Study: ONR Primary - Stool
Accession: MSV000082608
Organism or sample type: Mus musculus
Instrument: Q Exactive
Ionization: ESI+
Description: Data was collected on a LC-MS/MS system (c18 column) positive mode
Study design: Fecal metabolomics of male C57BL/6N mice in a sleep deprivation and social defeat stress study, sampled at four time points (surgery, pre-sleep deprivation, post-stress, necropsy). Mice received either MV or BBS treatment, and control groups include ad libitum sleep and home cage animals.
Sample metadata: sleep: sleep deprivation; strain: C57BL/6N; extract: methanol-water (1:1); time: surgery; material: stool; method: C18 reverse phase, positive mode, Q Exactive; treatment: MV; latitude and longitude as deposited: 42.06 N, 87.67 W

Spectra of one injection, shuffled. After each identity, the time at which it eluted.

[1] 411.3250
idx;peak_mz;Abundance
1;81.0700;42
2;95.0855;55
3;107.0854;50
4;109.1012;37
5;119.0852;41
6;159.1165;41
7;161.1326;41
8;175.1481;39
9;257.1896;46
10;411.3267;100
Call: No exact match. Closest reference: 24-oxocholesterol (LMST01010133), CC(C)C(=O)CCC(C)C1CCC2C3CC=C4CC(O)CCC4(C)C3CCC12C ([M+H-H2O]+ 383.3308), shifted by +27.9949 (+CO). That gives C28H43O2+. The link is tentative. Observed at 284 s.
Peak assignments: 81.0700: C6H9+ | 95.0855: C7H11+ | 107.0854: C8H11+ | 109.1012: C8H13+ | 119.0852: C9H11+ | 159.1165: C12H15+ | 161.1326: C12H17+ | 175.1481: C13H19+ | 257.1896: C18H25O+ | 411.3267: precursor

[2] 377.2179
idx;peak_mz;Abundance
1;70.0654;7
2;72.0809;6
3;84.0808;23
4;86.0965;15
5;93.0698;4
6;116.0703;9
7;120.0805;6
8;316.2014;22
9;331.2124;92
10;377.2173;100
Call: Formula only (level 4): C19H28N4O4, [M+H]+. Observed at 168 s.
Peak assignments: 70.0654: C4H8N+ | 72.0809: C4H10N+ | 84.0808: C5H10N+ | 86.0965: C5H12N+ | 93.0698: C7H9+ | 116.0703: C5H10NO2+ | 120.0805: C8H10N+ | 316.2014: C18H26N3O2+ loss of CH3NO2 | 331.2124: C18H27N4O2+ loss of CH2O2 | 377.2173: precursor

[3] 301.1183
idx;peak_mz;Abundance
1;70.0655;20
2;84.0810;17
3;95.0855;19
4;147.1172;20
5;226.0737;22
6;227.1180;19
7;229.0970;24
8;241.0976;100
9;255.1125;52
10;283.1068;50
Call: C16H17N2O4+; most likely C16H16N2O4 as [M+H]+. No structure assigned. Observed at 215 s.
Peak assignments: 70.0655: C4H8N+ | 84.0810: C5H10N+ | 95.0855: C7H11+ | 226.0737: C13H10N2O2+• | 227.1180: C14H15N2O+ loss of C2H2O3 | 229.0970: C13H13N2O2+ loss of C3H4O2 | 241.0976: C14H13N2O2+ loss of C2H4O2 | 255.1125: C15H15N2O2+ loss of CH2O2 | 283.1068: C16H15N2O3+ loss of H2O

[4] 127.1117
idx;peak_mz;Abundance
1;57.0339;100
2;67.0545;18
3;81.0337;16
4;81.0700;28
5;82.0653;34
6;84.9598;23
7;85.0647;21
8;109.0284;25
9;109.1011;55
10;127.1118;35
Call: Composition C8H15O+; not identified further. This ion alone may not settle the call. Observed at 155 s.
Peak assignments: 57.0339: C3H5O+ loss of C5H10 | 67.0545: C5H7+ loss of C3H8O | 81.0700: C6H9+ loss of C2H6O | 85.0647: C5H9O+ loss of C3H6 | 109.1011: C8H13+ loss of H2O | 127.1118: precursor

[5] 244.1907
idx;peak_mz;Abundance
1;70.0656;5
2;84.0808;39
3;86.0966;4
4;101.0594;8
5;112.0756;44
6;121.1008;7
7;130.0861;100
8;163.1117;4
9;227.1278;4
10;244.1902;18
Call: C13H26NO3+; most likely C13H25NO3 as [M+H]+. No structure assigned. Observed at 174 s.
Peak assignments: 70.0656: C4H8N+ | 84.0808: C5H10N+ | 86.0966: C5H12N+ | 101.0594: C5H9O2+ | 112.0756: C6H10NO+ | 121.1008: C9H13+ | 130.0861: C6H12NO2+ | 163.1117: C11H15O+ loss of C2H11NO2 | 244.1902: precursor

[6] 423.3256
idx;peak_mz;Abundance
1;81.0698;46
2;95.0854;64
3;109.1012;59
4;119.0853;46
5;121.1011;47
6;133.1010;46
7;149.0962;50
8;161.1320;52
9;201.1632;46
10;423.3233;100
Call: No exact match. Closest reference: a known compound, CC(=CCCC(C)C1CCC2(C)C3=CCC4C(C)(C)C(=O)CCC4(C)C3CCC12C)C(=O)O ([M+H-H2O]+ 437.3414), shifted by -14.0157 (-CH2). That gives C29H43O2+. The link is tentative. Observed at 353 s.
Peak assignments: 81.0698: C6H9+ | 95.0854: C7H11+ | 109.1012: C8H13+ | 119.0853: C9H11+ | 121.1011: C9H13+ | 133.1010: C10H13+ | 161.1320: C12H17+ | 201.1632: C15H21+ | 423.3233: precursor

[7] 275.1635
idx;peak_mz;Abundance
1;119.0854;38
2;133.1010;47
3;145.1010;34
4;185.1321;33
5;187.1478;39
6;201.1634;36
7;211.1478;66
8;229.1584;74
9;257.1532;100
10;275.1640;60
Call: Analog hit: a known compound | CC1(C(=O)O)CCCC2(C)C1CCC13CC(CCC21)C1(CO)OC31 | [M+H-H2O]+ | delta -42.0470 | -C3H6. Ion formula C17H23O3+. Treat the relationship as a lead only. Observed at 296 s.
Peak assignments: 119.0854: C9H11+ | 133.1010: C10H13+ | 145.1010: C11H13+ | 185.1321: C14H17+ loss of C3H6O3 | 201.1634: C15H21+ loss of C2H2O3 | 211.1478: C16H19+ loss of CH2O2 + H2O | 229.1584: C16H21O+ loss of CH2O2 | 257.1532: C17H21O2+ loss of H2O | 275.1640: precursor

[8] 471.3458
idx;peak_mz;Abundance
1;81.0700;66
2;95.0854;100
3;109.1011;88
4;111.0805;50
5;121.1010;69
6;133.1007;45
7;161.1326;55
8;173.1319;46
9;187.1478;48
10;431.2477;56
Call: Composition C30H47O4+; not identified further. Observed at 320 s.
Peak assignments: 81.0700: C6H9+ | 95.0854: C7H11+ | 109.1011: C8H13+ | 111.0805: C7H11O+ | 121.1010: C9H13+ | 133.1007: C10H13+ | 161.1326: C12H17+ | 173.1319: C13H17+ | 187.1478: C14H19+

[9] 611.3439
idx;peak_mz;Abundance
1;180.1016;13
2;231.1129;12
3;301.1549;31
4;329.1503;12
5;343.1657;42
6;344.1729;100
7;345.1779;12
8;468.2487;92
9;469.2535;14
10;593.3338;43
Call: C33H47N4O7+; most likely C33H46N4O7 as [M+H]+. No structure assigned. Observed at 222 s.
Peak assignments: 180.1016: C10H14NO2+ | 231.1129: C13H15N2O2+ | 301.1549: C17H21N2O3+ | 329.1503: C18H21N2O4+ | 343.1657: C19H23N2O4+ | 344.1729: C19H24N2O4+• | 468.2487: C26H34N3O5+ | 593.3338: C33H45N4O6+ loss of H2O

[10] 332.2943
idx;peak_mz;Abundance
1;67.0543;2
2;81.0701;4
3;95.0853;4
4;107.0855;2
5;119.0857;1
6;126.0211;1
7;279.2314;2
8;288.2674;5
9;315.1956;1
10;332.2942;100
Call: Composition C22H38NO+; not identified further. Observed at 351 s.
Peak assignments: 67.0543: C5H7+ | 81.0701: C6H9+ | 95.0853: C7H11+ | 107.0855: C8H11+ | 119.0857: C9H11+ | 288.2674: C20H34N+ loss of C2H4O | 332.2942: precursor

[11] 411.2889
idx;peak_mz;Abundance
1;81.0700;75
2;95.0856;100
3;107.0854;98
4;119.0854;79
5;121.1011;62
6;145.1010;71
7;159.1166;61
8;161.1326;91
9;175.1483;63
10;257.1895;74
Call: Tentative composition C27H39O3+. Observed at 283 s.
Peak assignments: 81.0700: C6H9+ | 95.0856: C7H11+ | 107.0854: C8H11+ | 119.0854: C9H11+ | 121.1011: C9H13+ | 145.1010: C11H13+ | 159.1166: C12H15+ | 161.1326: C12H17+ | 175.1483: C13H19+ | 257.1895: C18H25O+

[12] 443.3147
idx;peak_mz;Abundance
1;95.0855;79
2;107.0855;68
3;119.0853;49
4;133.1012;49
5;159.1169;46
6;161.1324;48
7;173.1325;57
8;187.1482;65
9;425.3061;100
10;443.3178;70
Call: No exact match. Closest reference: 9-acetyl-17-hydroxy-10,14-dimethyl-20-oxahexacyclo[11.9.0.0<2,10>.0<4,9>.0<14, 19>.0<19,21>]docosane, CC(=O)C12CCCCC1CC1C3CC4OC45CC(O)CCC5(C)C3CCC12C ([M+H]+ 387.2894), shifted by +56.0262 (+C3H4O). Likely C28H42O4, observed as [M+H]+. Treat the relationship as a lead only. Observed at 274 s.
Peak assignments: 95.0855: C7H11+ | 107.0855: C8H11+ | 119.0853: C9H11+ | 133.1012: C10H13+ | 159.1169: C12H15+ | 161.1324: C12H17+ | 173.1325: C13H17+ | 187.1482: C14H19+ | 425.3061: C28H41O3+ loss of H2O | 443.3178: precursor

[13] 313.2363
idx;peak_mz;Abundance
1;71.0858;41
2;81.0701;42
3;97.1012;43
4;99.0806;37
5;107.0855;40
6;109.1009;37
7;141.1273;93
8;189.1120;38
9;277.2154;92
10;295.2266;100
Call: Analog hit: 8-hydroxy-8-(3-octyloxiran-2-yl)octanoic acid | CCCCCCCCC1OC1C(O)CCCCCCC(=O)O | [M+H-H2O]+ | delta +15.9949 | +O. Ion formula C18H33O4+. The scaffold is a hypothesis. Observed at 287 s.
Peak assignments: 71.0858: C5H11+ | 81.0701: C6H9+ | 97.1012: C7H13+ | 99.0806: C6H11O+ | 107.0855: C8H11+ | 109.1009: C8H13+ | 141.1273: C9H17O+ | 277.2154: C18H29O2+ loss of 2 H2O | 295.2266: C18H31O3+ loss of H2O

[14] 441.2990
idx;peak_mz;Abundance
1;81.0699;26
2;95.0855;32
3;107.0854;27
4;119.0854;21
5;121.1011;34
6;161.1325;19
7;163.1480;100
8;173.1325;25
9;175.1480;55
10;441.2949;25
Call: C28H41O4+; most likely C28H40O4 as [M+H]+. No structure assigned. Observed at 280 s.
Peak assignments: 81.0699: C6H9+ | 95.0855: C7H11+ | 107.0854: C8H11+ | 119.0854: C9H11+ | 121.1011: C9H13+ | 161.1325: C12H17+ | 163.1480: C12H19+ | 173.1325: C13H17+ | 175.1480: C13H19+ | 441.2949: precursor

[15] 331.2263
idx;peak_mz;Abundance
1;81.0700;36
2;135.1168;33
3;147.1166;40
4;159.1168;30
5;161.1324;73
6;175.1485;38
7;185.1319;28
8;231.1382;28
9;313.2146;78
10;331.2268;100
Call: Level 3: related to the [M+H-H2O]+ ion of Androsterone, CC12CCC3C(CCC4CC(O)CCC43C)C1CCC2=O, with +C2H2O2 (+58.0055 Da). Ion formula C21H31O3+. The formula is firmer than the structure. Observed at 250 s.
Peak assignments: 81.0700: C6H9+ | 135.1168: C10H15+ | 147.1166: C11H15+ | 159.1168: C12H15+ | 161.1324: C12H17+ | 175.1485: C13H19+ | 185.1319: C14H17+ | 231.1382: C15H19O2+ | 313.2146: C21H29O2+ loss of H2O | 331.2268: precursor

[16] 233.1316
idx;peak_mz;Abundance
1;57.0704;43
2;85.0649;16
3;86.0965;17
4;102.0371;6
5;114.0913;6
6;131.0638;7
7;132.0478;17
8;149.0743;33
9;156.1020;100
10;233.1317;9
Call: C10H21N2O2S+; most likely C10H20N2O2S as [M+H]+. No structure assigned. Observed at 226 s.
Peak assignments: 57.0704: C4H9+ | 85.0649: C5H9O+ | 86.0965: C5H12N+ | 102.0371: C4H8NS+ | 114.0913: C6H12NO+ | 131.0638: C5H11N2S+ | 132.0478: C5H10NOS+ | 149.0743: C5H13N2OS+ loss of C5H8O | 156.1020: C8H14NO2+ loss of C2H7NS | 233.1317: precursor
Possible structures for C10H20N2O2S [M+H]+ (probability): CCC(C)C(=O)NCCC(=O)NCCS (in silico) 15% | something else 85%

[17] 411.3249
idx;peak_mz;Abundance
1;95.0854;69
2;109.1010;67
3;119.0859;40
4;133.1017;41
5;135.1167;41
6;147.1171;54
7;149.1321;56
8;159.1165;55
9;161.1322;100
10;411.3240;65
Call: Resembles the [M+H]+ spectrum of a known compound (CC(=CCCC(C)C1CCC2(C)C3=CCC4C(C)(C)C(=O)CCC4(C)C3CCC12C)C(=O)O, m/z 455.3520); the precursor differs by -C2H4O. Formula C28H42O2, [M+H]+. The formula is firmer than the structure. Observed at 322 s.
Peak assignments: 95.0854: C7H11+ | 109.1010: C8H13+ | 119.0859: C9H11+ | 133.1017: C10H13+ | 135.1167: C10H15+ | 147.1171: C11H15+ | 149.1321: C11H17+ | 159.1165: C12H15+ | 161.1322: C12H17+ | 411.3240: precursor

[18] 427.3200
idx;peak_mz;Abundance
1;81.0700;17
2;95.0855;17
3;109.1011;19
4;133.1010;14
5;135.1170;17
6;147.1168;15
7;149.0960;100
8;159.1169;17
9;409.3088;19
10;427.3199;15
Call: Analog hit: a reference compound | COC(=O)C1(C)CCC2(C)CCC3(C)C(=C2C1)CC(=O)C1C2(C)CCC(O)C(C)(C)C2CCC13C | [M+H]+ | delta -58.0419 | -C3H6O. Formula C28H42O3, [M+H]+. The scaffold is a hypothesis. Observed at 359 s.
Peak assignments: 81.0700: C6H9+ | 95.0855: C7H11+ | 109.1011: C8H13+ | 133.1010: C10H13+ | 135.1170: C10H15+ | 147.1168: C11H15+ | 149.0960: C10H13O+ | 159.1169: C12H15+ | 427.3199: precursor

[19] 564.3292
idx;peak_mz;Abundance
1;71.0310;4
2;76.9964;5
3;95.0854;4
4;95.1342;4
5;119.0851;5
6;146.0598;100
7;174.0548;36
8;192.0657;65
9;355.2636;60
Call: C34H46NO6+; most likely C34H45NO6 as [M+H]+. No structure assigned. Observed at 355 s.
Peak assignments: 119.0851: C9H11+ | 146.0598: C9H8NO+ | 174.0548: C10H8NO2+ | 192.0657: C10H10NO3+ | 355.2636: C24H35O2+
Possible structures for C34H45NO6 [M+H]+ (probability): CC(CCC(=O)O)C1CCC2C3C(=O)CC4CC(OC(=O)CC5C(=O)Nc6ccccc65)CCC4(C)C3CCC12C (in silico) 14% | CC(CCC(=O)O)C1CCC2C3CCC4CC(OC(=O)CC5C(=O)Nc6ccccc65)CCC4(C)C3CC(=O)C12C (in silico) 5% | something else 81%

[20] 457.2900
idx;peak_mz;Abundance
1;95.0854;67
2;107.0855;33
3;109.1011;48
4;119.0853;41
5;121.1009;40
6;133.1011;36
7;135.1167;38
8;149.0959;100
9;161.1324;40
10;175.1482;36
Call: Formula only (level 4): C26H42O5, [M+Na]+. Observed at 333 s.
Peak assignments: 95.0854: C7H11+ | 107.0855: C8H11+ | 109.1011: C8H13+ | 119.0853: C9H11+ | 121.1009: C9H13+ | 133.1011: C10H13+ | 135.1167: C10H15+ | 149.0959: C10H13O+ | 161.1324: C12H17+ | 175.1482: C13H19+

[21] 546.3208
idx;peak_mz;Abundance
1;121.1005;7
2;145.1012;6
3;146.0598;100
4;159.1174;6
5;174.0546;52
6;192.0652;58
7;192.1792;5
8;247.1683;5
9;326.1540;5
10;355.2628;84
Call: Composition C34H44NO5+; not identified further. This ion alone may not settle the call. Observed at 355 s.
Peak assignments: 121.1005: C9H13+ | 145.1012: C11H13+ | 146.0598: C9H8NO+ | 159.1174: C12H15+ | 174.0546: C10H8NO2+ | 192.0652: C10H10NO3+ | 247.1683: C16H23O2+ | 326.1540: C23H20NO+ | 355.2628: C24H35O2+

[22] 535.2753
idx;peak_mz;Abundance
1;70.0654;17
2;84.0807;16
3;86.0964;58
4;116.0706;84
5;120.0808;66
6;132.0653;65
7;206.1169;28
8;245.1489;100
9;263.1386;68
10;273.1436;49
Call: C26H39N4O8+; most likely C26H38N4O8 as [M+H]+. No structure assigned. Observed at 189 s.
Peak assignments: 70.0654: C4H8N+ | 84.0807: C5H10N+ | 86.0964: C5H12N+ | 116.0706: C5H10NO2+ | 120.0808: C8H10N+ | 132.0653: C5H10NO3+ | 206.1169: C12H16NO2+ | 245.1489: C11H21N2O4+ | 263.1386: C14H19N2O3+ | 273.1436: C12H21N2O5+

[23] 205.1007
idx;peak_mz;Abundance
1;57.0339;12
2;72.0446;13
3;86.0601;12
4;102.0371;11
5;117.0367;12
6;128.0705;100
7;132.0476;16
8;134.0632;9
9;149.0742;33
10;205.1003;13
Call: C8H17N2O2S+; most likely C8H16N2O2S as [M+H]+. No structure assigned. Likely class: Carboxylic acids and derivatives. Observed at 177 s.
Peak assignments: 57.0339: C3H5O+ | 72.0446: C3H6NO+ | 86.0601: C4H8NO+ | 102.0371: C4H8NS+ | 117.0367: C5H9OS+ loss of C3H8N2O | 128.0705: C6H10NO2+ loss of C2H7NS | 132.0476: C5H10NOS+ loss of C3H7NO | 134.0632: C5H12NOS+ loss of C3H5NO | 149.0742: C5H13N2OS+ loss of C3H4O | 205.1003: precursor
Possible structures for C8H16N2O2S [M+H]+ (probability): CCC(=O)NCCC(=O)NCCS (in silico) 10% | something else 90%

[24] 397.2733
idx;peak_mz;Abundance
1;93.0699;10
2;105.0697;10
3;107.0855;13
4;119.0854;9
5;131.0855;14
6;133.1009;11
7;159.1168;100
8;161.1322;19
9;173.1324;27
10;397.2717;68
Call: Tentative composition C26H37O3+. Observed at 290 s.
Peak assignments: 93.0699: C7H9+ | 105.0697: C8H9+ | 107.0855: C8H11+ | 119.0854: C9H11+ | 131.0855: C10H11+ | 133.1009: C10H13+ | 159.1168: C12H15+ | 161.1322: C12H17+ | 173.1324: C13H17+ | 397.2717: precursor

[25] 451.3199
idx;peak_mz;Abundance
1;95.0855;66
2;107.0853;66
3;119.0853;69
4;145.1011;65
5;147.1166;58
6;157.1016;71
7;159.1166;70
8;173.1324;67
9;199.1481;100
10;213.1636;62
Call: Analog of 3-Hydroxy-11-ursen-28,13-olide (CC1CCC23CCC4(C)C5(C)CCC6C(C)(C)C(O)CCC6(C)C5C=CC4(OC2=O)C3C1C); mass difference -4.0313, -H4. That gives C30H42O3 ([M+H]+). Treat the relationship as a lead only. Observed at 270 s.
Peak assignments: 95.0855: C7H11+ | 107.0853: C8H11+ | 119.0853: C9H11+ | 145.1011: C11H13+ | 147.1166: C11H15+ | 157.1016: C12H13+ | 159.1166: C12H15+ | 173.1324: C13H17+ | 199.1481: C15H19+

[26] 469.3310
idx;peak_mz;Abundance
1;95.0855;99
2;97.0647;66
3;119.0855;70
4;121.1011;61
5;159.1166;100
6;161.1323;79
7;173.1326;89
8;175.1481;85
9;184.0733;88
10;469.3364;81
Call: C30H44O4, [M+H]+: CC1(C(=O)O)CCC2(C)CCC3(C)C(=C2C1)CC(=O)C1C2(C)CCC(=O)C(C)(C)C2CCC13C or an isomer (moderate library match). Observed at 333 s.
Peak assignments: 95.0855: C7H11+ | 119.0855: C9H11+ | 121.1011: C9H13+ | 159.1166: C12H15+ | 161.1323: C12H17+ | 173.1326: C13H17+ | 175.1481: C13H19+ | 469.3364: precursor
